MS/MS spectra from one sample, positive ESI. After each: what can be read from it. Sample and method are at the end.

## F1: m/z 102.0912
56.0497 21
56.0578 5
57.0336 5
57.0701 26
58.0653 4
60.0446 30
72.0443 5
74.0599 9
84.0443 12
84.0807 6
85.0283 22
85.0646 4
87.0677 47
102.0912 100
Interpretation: Composition C5H12NO+; not identified further. tR 0.2 min.
Fragment ions: 56.0497: C3H6N+ loss of C2H6O | 57.0336: C3H5O+ loss of C2H7N | 57.0701: C4H9+ loss of CH3NO | 58.0653: C3H8N+ loss of C2H4O | 60.0446: C2H6NO+ loss of C3H6 | 72.0443: C3H6NO+ loss of C2H6 | 74.0599: C3H8NO+ loss of C2H4 | 84.0807: C5H10N+ loss of H2O | 85.0646: C5H9O+ loss of NH3 | 102.0912: precursor

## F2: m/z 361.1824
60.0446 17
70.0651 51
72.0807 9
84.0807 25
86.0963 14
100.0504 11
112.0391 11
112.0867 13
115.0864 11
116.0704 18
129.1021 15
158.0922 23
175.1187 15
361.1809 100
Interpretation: C13H25N6O6+; most likely C13H24N6O6 as [M+H]+. No structure assigned. Class: Polypeptides. tR 0.4 min.
Fragment ions: 60.0446: C2H6NO+ | 70.0651: C4H8N+ | 72.0807: C4H10N+ | 84.0807: C5H10N+ | 86.0963: C5H12N+ | 100.0504: C3H6N3O+ | 112.0391: C5H6NO2+ | 112.0867: C5H10N3+ | 115.0864: C5H11N2O+ | 116.0704: C5H10NO2+ | 129.1021: C6H13N2O+ | 158.0922: C6H12N3O2+ | 175.1187: C6H15N4O2+ loss of C7H10N2O4 | 361.1809: precursor

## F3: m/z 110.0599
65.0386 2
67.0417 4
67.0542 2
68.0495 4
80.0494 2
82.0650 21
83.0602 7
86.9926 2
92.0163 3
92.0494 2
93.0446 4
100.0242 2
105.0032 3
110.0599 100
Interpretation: Composition C6H8NO+; not identified further. tR 0.5 min.
Fragment ions: 65.0386: C5H5+ loss of CH3NO | 67.0542: C5H7+ loss of HNCO | 68.0495: C4H6N+ loss of C2H2O | 80.0494: C5H6N+ loss of CH2O | 82.0650: C5H8N+ loss of CO | 92.0494: C6H6N+ loss of H2O | 110.0599: precursor

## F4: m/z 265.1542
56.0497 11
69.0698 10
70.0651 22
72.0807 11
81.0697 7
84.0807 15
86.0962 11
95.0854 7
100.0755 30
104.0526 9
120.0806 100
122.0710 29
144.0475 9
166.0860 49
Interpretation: C14H21N2O3+; most likely C14H20N2O3 as [M+H]+. No structure assigned. tR 0.6 min.
Chance of each structure for C14H20N2O3 [M+H]+: 2-[(4-amino-2-methylbutanoyl)amino]-3-phenylpropanoic acid, CC(CCN)C(=O)NC(Cc1ccccc1)C(=O)O (0.06) | 2-(5-aminopentanoylamino)-3-phenylpropanoic acid, NCCCCC(=O)NC(Cc1ccccc1)C(=O)O (0.05) | other (0.89)
Fragment ions: 56.0497: C3H6N+ | 69.0698: C5H9+ loss of C9H12N2O3 | 70.0651: C4H8N+ loss of C10H13NO3 | 72.0807: C4H10N+ loss of C10H11NO3 | 81.0697: C6H9+ loss of C8H12N2O3 | 84.0807: C5H10N+ loss of C9H11NO3 | 86.0962: C5H12N+ loss of C9H9NO3 | 95.0854: C7H11+ loss of C7H10N2O3 | 100.0755: C5H10NO+ loss of C9H11NO2 | 120.0806: C8H10N+ loss of C6H11NO3 | 166.0860: C9H12NO2+ loss of C5H9NO

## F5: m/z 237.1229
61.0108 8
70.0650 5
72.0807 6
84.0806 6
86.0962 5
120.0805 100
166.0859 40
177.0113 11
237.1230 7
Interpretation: Level 3: related to the [M+H]+ ion of Glycyl-L-phenylalanine, NCC(=O)NC(Cc1ccccc1)C(=O)O, with +CH2 (+14.0157 Da). So [M+H]+ of C12H16N2O3. The formula is firmer than the structure. tR 0.7 min.
Fragment ions: 70.0650: C4H8N+ loss of C8H9NO3 | 72.0807: C4H10N+ loss of C8H7NO3 | 84.0806: C5H10N+ loss of C7H7NO3 | 86.0962: C5H12N+ loss of C7H5NO3 | 120.0805: C8H10N+ loss of C4H7NO3 | 166.0859: C9H12NO2+ loss of C3H5NO | 237.1230: precursor

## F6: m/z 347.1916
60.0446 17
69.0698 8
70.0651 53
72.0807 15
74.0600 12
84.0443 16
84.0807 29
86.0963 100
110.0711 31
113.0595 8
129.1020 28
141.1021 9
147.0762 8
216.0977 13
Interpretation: C14H27N4O6+; most likely C14H26N4O6 as [M+H]+. No structure assigned. tR 0.7 min.
Fragment ions: 60.0446: C2H6NO+ | 69.0698: C5H9+ | 70.0651: C4H8N+ | 72.0807: C4H10N+ | 74.0600: C3H8NO+ | 84.0443: C4H6NO+ | 84.0807: C5H10N+ | 86.0963: C5H12N+ | 110.0711: C5H8N3+ | 113.0595: C6H9O2+ | 129.1020: C6H13N2O+ | 141.1021: C7H13N2O+ | 147.0762: C5H11N2O3+ | 216.0977: C8H14N3O4+ loss of C6H13NO2

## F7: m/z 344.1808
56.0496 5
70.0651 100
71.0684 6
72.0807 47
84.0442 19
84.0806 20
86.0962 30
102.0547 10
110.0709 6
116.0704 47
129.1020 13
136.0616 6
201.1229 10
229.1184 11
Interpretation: C15H26N3O6+; most likely C15H25N3O6 as [M+H]+. No structure assigned. Class: Carboxylic acids and derivatives. tR 0.8 min.
Chance of each structure for C15H25N3O6 [M+H]+: Glu-Val-Pro, CC(C)C(NC(=O)C(N)CCC(=O)O)C(=O)N1CCCC1C(=O)O (0.51) | Val-Glu-Pro, CC(C)C(N)C(=O)NC(CCC(=O)O)C(=O)N1CCCC1C(=O)O (0.04) | Pro-Glu-Val, CC(C)C(NC(=O)C(CCC(=O)O)NC(=O)C1CCCN1)C(=O)O (0.04) | other (0.41)
Fragment ions: 56.0496: C3H6N+ | 70.0651: C4H8N+ | 72.0807: C4H10N+ | 84.0442: C4H6NO+ | 84.0806: C5H10N+ | 86.0962: C5H12N+ | 102.0547: C4H8NO2+ | 110.0709: C5H8N3+ | 116.0704: C5H10NO2+ | 129.1020: C6H13N2O+ | 201.1229: C9H17N2O3+ loss of C6H9NO3 | 229.1184: C10H17N2O4+ loss of C5H9NO2

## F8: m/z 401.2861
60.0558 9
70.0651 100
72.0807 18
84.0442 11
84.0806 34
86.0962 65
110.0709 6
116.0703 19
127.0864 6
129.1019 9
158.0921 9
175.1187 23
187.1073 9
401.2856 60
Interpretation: Formula C18H36N6O4, ion [M+H]+. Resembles leucylisoleucylarginine (CCC(C)C(NC(=O)C(N)CC(C)C)C(=O)NC(CCCN=C(N)N)C(=O)O) but not peak for peak; possibly an isomer. Could also be leucylleucylarginine (CC(C)CC(N)C(=O)NC(CC(C)C)C(=O)NC(CCCN=C(N)N)C(=O)O). tR 0.9 min.
Fragment ions: 70.0651: C4H8N+ | 72.0807: C4H10N+ | 84.0442: C4H6NO+ | 84.0806: C5H10N+ | 86.0962: C5H12N+ | 110.0709: C5H8N3+ | 116.0703: C5H10NO2+ | 129.1019: C6H13N2O+ | 158.0921: C6H12N3O2+ | 175.1187: C6H15N4O2+ | 187.1073: C8H15N2O3+ | 401.2856: precursor

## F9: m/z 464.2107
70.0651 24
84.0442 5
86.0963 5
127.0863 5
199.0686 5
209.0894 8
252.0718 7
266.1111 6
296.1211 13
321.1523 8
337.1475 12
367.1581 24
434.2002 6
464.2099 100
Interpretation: C19H31N5NaO7+; most likely C19H31N5O7 as [M+Na]+. No structure assigned. tR 1.0 min.
Chance of each structure for C19H31N5O7 [M+Na]+: CC(NC(=O)C1CCCN1C(=O)C(C)NC(=O)C(N)CO)C(=O)N1CCCC1C(=O)O (in silico) (0.21) | other (0.79)
Fragment ions: 70.0651: C4H8N+ | 84.0442: C4H6NO+ | 86.0963: C5H12N+ | 127.0863: C6H11N2O+ | 199.0686: C6H12N2NaO4+ | 209.0894: C8H14N2NaO3+ | 252.0718: C9H10N5O4+ | 266.1111: C10H17N3NaO4+ loss of C9H14N2O3 | 296.1211: C11H19N3NaO5+ loss of C8H12N2O2 | 321.1523: C13H22N4NaO4+ loss of C6H9NO3 | 337.1475: C13H22N4NaO5+ loss of C6H9NO2 | 367.1581: C14H24N4NaO6+ loss of C5H7NO | 434.2002: C18H29N5NaO6+ loss of CH2O | 464.2099: precursor

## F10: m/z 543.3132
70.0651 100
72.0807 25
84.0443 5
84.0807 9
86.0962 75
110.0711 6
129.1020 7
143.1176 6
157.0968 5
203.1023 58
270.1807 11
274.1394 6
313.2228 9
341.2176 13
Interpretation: C24H43N6O8+; most likely C24H42N6O8 as [M+H]+. No structure assigned. tR 2.2 min.
Fragment ions: 70.0651: C4H8N+ | 72.0807: C4H10N+ | 84.0443: C4H6NO+ | 84.0807: C5H10N+ | 86.0962: C5H12N+ | 110.0711: C5H8N3+ | 129.1020: C6H13N2O+ | 143.1176: C7H15N2O+ | 157.0968: C7H13N2O2+ | 203.1023: C8H15N2O4+ | 270.1807: C13H24N3O3+ | 274.1394: C11H20N3O5+ | 313.2228: C15H29N4O3+

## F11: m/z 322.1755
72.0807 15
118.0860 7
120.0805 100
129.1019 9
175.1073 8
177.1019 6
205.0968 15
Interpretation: C16H24N3O4+; most likely C16H23N3O4 as [M+H]+. No structure assigned. tR 2.3 min.
Fragment ions: 72.0807: C4H10N+ | 118.0860: C5H12NO2+ | 120.0805: C8H10N+ | 129.1019: C6H13N2O+ loss of C10H11NO3 | 175.1073: C7H15N2O3+ loss of C9H9NO | 177.1019: C10H13N2O+ loss of C6H11NO3 | 205.0968: C11H13N2O2+ loss of C5H11NO2

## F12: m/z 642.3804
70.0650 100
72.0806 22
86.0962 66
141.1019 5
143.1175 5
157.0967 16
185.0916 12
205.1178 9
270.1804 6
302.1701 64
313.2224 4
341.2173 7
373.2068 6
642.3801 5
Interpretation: C29H52N7O9+; most likely C29H51N7O9 as [M+H]+. No structure assigned. Class: Polypeptides. tR 2.3 min.
Chance of each structure for C29H51N7O9 [M+H]+: CC(C)CC(N)C(=O)NCC(=O)NC(C(=O)NC(C)C(=O)N1CCCC1C(=O)NC(CO)C(=O)NC(C(=O)O)C(C)C)C(C)C (in silico) (0.15) | other (0.85)
Fragment ions: 70.0650: C4H8N+ | 72.0806: C4H10N+ | 86.0962: C5H12N+ | 141.1019: C7H13N2O+ | 143.1175: C7H15N2O+ | 157.0967: C7H13N2O2+ | 185.0916: C8H13N2O3+ | 205.1178: C8H17N2O4+ | 270.1804: C13H24N3O3+ | 302.1701: C13H24N3O5+ | 313.2224: C15H29N4O3+ | 373.2068: C16H29N4O6+ | 642.3801: precursor

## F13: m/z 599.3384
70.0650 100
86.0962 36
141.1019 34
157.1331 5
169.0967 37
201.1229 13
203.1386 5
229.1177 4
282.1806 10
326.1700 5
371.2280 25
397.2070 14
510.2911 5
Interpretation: C27H47N6O9+; most likely C27H46N6O9 as [M+H]+. No structure assigned. tR 2.3 min.
Fragment ions: 70.0650: C4H8N+ | 86.0962: C5H12N+ | 141.1019: C7H13N2O+ | 157.1331: C8H17N2O+ | 169.0967: C8H13N2O2+ | 201.1229: C9H17N2O3+ | 203.1386: C9H19N2O3+ | 229.1177: C10H17N2O4+ | 282.1806: C14H24N3O3+ | 326.1700: C15H24N3O5+ | 397.2070: C18H29N4O6+ | 510.2911: C24H40N5O7+ loss of C3H7NO2

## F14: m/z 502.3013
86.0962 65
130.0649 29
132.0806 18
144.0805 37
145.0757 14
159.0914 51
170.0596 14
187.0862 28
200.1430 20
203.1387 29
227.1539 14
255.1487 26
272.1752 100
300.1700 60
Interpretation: C26H40N5O5+; most likely C26H39N5O5 as [M+H]+. No structure assigned. Class: Polypeptides. tR 2.5 min.
Chance of each structure for C26H39N5O5 [M+H]+: CCC(C)C(NC(=O)C(N)Cc1c[nH]c2ccccc12)C(=O)NC(CC(C)C)C(=O)NC(C)C(=O)O (in silico) (0.07) | CCC(C)C(NC(=O)C(N)Cc1c[nH]c2ccccc12)C(=O)NC(C(=O)NC(C)C(=O)O)C(C)CC (in silico) (0.04) | other (0.89)
Fragment ions: 86.0962: C5H12N+ | 130.0649: C9H8N+ | 132.0806: C9H10N+ | 144.0805: C10H10N+ | 145.0757: C9H9N2+ | 159.0914: C10H11N2+ | 170.0596: C11H8NO+ | 187.0862: C11H11N2O+ | 200.1430: C14H18N+ | 203.1387: C9H19N2O3+ | 227.1539: C15H19N2+ | 255.1487: C16H19N2O+ | 272.1752: C16H22N3O+ | 300.1700: C17H22N3O2+

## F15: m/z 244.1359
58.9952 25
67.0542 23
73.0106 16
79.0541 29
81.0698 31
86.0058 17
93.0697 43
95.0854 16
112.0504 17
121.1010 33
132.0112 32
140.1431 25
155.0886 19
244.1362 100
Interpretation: Composition C12H22NO2S+; not identified further. Class: Carboxylic acids and derivatives. tR 2.6 min.
Fragment ions: 58.9952: C2H3S+ loss of C10H19NO2 | 67.0542: C5H7+ loss of C7H15NO2S | 73.0106: C3H5S+ loss of C9H17NO2 | 79.0541: C6H7+ loss of C6H15NO2S | 81.0698: C6H9+ loss of C6H13NO2S | 86.0058: C3H4NS+ loss of C9H18O2 | 93.0697: C7H9+ loss of C5H13NO2S | 95.0854: C7H11+ loss of C5H11NO2S | 121.1010: C9H13+ loss of C3H9NO2S | 132.0112: C4H6NO2S+ loss of C8H16 | 140.1431: C9H18N+ loss of C3H4O2S | 155.0886: C9H15S+ loss of C3H7NO2 | 244.1362: precursor

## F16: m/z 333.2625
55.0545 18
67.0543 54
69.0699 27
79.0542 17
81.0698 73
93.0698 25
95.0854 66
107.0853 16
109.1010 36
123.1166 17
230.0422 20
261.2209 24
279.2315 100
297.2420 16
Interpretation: Level 3: related to the [M+H]+ ion of 13,14-dihydro Prostaglandin F1-alpha, CCCCCC(O)CCC1C(O)CC(O)C1CCCCCCC(=O)O, with -C2H2 (-26.0157 Da). So [M+H]+ of C18H36O5. Reads as C2H2 fewer. The formula is firmer than the structure. tR 2.6 min.
Fragment ions: 55.0545: C4H7+ | 67.0543: C5H7+ | 69.0699: C5H9+ | 79.0542: C6H7+ | 81.0698: C6H9+ | 93.0698: C7H9+ | 95.0854: C7H11+ | 107.0853: C8H11+ | 109.1010: C8H13+ | 123.1166: C9H15+ | 261.2209: C18H29O+ loss of H8O4 | 279.2315: C18H31O2+ loss of 3 H2O | 297.2420: C18H33O3+ loss of 2 H2O

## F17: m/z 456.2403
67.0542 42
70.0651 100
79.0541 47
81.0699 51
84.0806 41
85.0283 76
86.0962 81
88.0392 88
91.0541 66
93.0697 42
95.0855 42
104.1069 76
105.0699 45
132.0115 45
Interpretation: Ion C23H38NO6S+; neutral C23H37NO6S, RDBE 6; structure open. tR 2.6 min.
Fragment ions: 67.0542: C5H7+ | 70.0651: C4H8N+ | 79.0541: C6H7+ | 81.0699: C6H9+ | 84.0806: C5H10N+ | 85.0283: C4H5O2+ | 86.0962: C5H12N+ | 88.0392: C3H6NO2+ | 91.0541: C7H7+ | 93.0697: C7H9+ | 95.0855: C7H11+ | 104.1069: C5H14NO+ | 105.0699: C8H9+ | 132.0115: C4H6NO2S+

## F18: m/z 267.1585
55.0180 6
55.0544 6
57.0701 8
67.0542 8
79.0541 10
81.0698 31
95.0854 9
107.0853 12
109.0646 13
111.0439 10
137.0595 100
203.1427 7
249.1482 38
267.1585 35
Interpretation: Composition C15H23O4+; not identified further. tR 2.8 min.
Fragment ions: 55.0180: C3H3O+ | 55.0544: C4H7+ | 57.0701: C4H9+ | 67.0542: C5H7+ | 79.0541: C6H7+ loss of C9H16O4 | 81.0698: C6H9+ loss of C9H14O4 | 95.0854: C7H11+ loss of C8H12O4 | 107.0853: C8H11+ loss of C7H12O4 | 109.0646: C7H9O+ loss of C8H14O3 | 111.0439: C6H7O2+ loss of C9H16O2 | 137.0595: C8H9O2+ loss of C7H14O2 | 203.1427: C14H19O+ loss of CH2O2 + H2O | 249.1482: C15H21O3+ loss of H2O | 267.1585: precursor

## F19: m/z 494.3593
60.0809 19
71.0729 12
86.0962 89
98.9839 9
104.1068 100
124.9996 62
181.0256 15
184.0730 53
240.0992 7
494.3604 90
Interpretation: [M+H]+ of LPC O-17:1, C25H52NO6P. tR 3.0 min.
Fragment ions: 60.0809: C3H10N+ | 86.0962: C5H12N+ | 98.9839: H4O4P+ | 104.1068: C5H14NO+ | 124.9996: C2H6O4P+ | 181.0256: C5H10O5P+ | 184.0730: C5H15NO4P+ | 240.0992: C8H19NO5P+ | 494.3604: precursor

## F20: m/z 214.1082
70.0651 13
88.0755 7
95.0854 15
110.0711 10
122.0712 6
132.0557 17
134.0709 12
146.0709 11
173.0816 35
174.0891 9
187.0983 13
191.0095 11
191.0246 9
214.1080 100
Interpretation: Ion formula probably C11H12N5+. tR 5.1 min.
Fragment ions: 70.0651: C4H8N+ loss of C7H4N4 | 110.0711: C5H8N3+ loss of C6H4N2 | 122.0712: C6H8N3+ loss of C5H4N2 | 132.0557: C7H6N3+ loss of C4H6N2 | 134.0709: C7H8N3+ loss of C4H4N2 | 146.0709: C8H8N3+ loss of C3H4N2 | 173.0816: C9H9N4+ loss of C2H3N | 174.0891: C9H10N4+• | 187.0983: C10H11N4+ loss of HCN | 214.1080: precursor

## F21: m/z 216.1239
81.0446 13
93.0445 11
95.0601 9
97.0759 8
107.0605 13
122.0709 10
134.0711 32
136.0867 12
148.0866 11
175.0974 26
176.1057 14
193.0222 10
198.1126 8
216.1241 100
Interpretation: Composition C11H14N5+; not identified further. tR 5.3 min.
Fragment ions: 81.0446: C4H5N2+ loss of C7H9N3 | 93.0445: C5H5N2+ loss of C6H9N3 | 95.0601: C5H7N2+ loss of C6H7N3 | 97.0759: C5H9N2+ loss of C6H5N3 | 107.0605: C6H7N2+ loss of C5H7N3 | 122.0709: C6H8N3+ loss of C5H6N2 | 134.0711: C7H8N3+ loss of C4H6N2 | 136.0867: C7H10N3+ loss of C4H4N2 | 148.0866: C8H10N3+ loss of C3H4N2 | 175.0974: C9H11N4+ loss of C2H3N | 176.1057: C9H12N4+• | 216.1241: precursor

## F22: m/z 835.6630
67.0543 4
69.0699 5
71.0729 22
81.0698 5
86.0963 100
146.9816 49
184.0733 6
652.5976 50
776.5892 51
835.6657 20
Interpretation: [M+Na]+ of SM 42:2;O2, C47H93N2O6P. tR 5.5 min.
Fragment ions: 67.0543: C5H7+ | 69.0699: C5H9+ | 81.0698: C6H9+ | 86.0963: C5H12N+ | 146.9816: C2H5NaO4P+ | 652.5976: C42H79NNaO2+ loss of C5H14NO4P | 776.5892: C44H84NNaO6P+ loss of C3H9N | 835.6657: precursor

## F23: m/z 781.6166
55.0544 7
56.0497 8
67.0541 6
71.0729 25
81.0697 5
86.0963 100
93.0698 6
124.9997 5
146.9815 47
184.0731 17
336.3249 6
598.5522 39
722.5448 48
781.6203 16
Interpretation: C43H87N2NaO6P+; most likely C43H87N2O6P as [M+Na]+. No structure assigned. tR 5.5 min.
Fragment ions: 55.0544: C4H7+ | 56.0497: C3H6N+ | 67.0541: C5H7+ | 81.0697: C6H9+ | 86.0963: C5H12N+ | 93.0698: C7H9+ | 146.9815: C2H5NaO4P+ | 336.3249: C22H42NO+ | 598.5522: C38H73NNaO2+ loss of C5H14NO4P | 722.5448: C40H78NNaO6P+ loss of C3H9N | 781.6203: precursor

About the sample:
Organism or sample type: Mus musculus
MS platform: Q Exactive
Preparation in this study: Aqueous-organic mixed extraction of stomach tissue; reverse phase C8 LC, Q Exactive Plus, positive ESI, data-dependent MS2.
Health: Chagas disease (infected)
Method: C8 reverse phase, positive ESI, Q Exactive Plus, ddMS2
Material: stomach tissue
Time: 12 days
Stomach position: left
Project: Mice GIMap Stomach Positive
